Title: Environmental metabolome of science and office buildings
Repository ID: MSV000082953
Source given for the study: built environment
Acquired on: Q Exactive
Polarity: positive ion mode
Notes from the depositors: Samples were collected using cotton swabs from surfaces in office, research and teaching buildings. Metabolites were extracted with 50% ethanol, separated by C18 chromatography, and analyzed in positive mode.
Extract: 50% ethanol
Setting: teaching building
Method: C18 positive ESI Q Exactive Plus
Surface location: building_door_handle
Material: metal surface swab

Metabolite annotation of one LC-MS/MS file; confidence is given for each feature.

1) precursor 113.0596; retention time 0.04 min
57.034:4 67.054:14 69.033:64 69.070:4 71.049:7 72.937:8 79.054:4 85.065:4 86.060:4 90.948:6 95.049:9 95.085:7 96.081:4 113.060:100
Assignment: Composition C6H9O2+; not identified further. Confidence 1.00.
Peak assignments: 113.060 C6H9O2+ precursor | 95.049 C6H7O+ loss of H2O | 85.065 C5H9O+ loss of CO | 71.049 C4H7O+ loss of C2H2O | 69.070 C5H9+ loss of CO2 | 69.033 C4H5O+ loss of C2H4O | 67.054 C5H7+ loss of CH2O2 | 57.034 C3H5O+ loss of C3H4O
Candidates for C6H10O3 [M+H-H2O]+, with the chance of each: (Hydroxyethyl)methacrylate, C=C(C)C(=O)OCCO 0.14 | something else 0.86

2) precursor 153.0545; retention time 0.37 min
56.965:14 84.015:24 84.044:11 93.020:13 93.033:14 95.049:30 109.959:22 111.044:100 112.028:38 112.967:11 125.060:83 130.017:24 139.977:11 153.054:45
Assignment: Composition C8H9O3+; not identified further. Confidence 1.00.
Peak assignments: 153.054 C8H9O3+ precursor | 125.060 C7H9O2+ loss of CO | 111.044 C6H7O2+ loss of C2H2O | 95.049 C6H7O+ loss of C2H2O2 | 93.033 C6H5O+ loss of C2H4O2

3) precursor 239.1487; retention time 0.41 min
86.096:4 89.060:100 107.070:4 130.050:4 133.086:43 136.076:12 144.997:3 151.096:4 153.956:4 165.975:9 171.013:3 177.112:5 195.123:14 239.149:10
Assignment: Composition C10H23O6+; not identified further. Likely class: Organooxygen compounds. May be an in-source fragment. Confidence 1.00.
Peak assignments: 239.149 C10H23O6+ precursor | 195.123 C8H19O5+ loss of C2H4O | 177.112 C8H17O4+ loss of C2H6O2 | 133.086 C6H13O3+ | 89.060 C4H9O2+

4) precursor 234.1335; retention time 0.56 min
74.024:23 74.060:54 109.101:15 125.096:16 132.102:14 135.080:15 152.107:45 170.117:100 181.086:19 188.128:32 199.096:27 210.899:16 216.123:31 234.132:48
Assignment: Ion C10H20NO5+, likely [M+H]+ of C10H19NO5; structure open. Confidence 0.98.
Peak assignments: 234.132 C10H20NO5+ precursor | 216.123 C10H18NO4+ loss of H2O | 199.096 C10H15O4+ loss of H2O + NH3 | 188.128 C9H18NO3+ loss of CH2O2 | 181.086 C10H13O3+ loss of 2 H2O + NH3 | 170.117 C9H16NO2+ loss of CH2O2 + H2O | 152.107 C9H14NO+ loss of CH6O4 | 135.080 C9H11O+ loss of CH9NO4 | 132.102 C6H14NO2+ | 125.096 C8H13O+ | 109.101 C8H13+ | 74.060 C3H8NO+ | 74.024 C2H4NO2+

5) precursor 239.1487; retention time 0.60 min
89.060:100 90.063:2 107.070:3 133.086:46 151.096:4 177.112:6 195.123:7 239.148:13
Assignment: Composition C10H23O6+; not identified further. May be an in-source fragment. Confidence 1.00.
Peak assignments: 239.148 C10H23O6+ precursor | 195.123 C8H19O5+ loss of C2H4O | 177.112 C8H17O4+ loss of C2H6O2 | 133.086 C6H13O3+ | 89.060 C4H9O2+
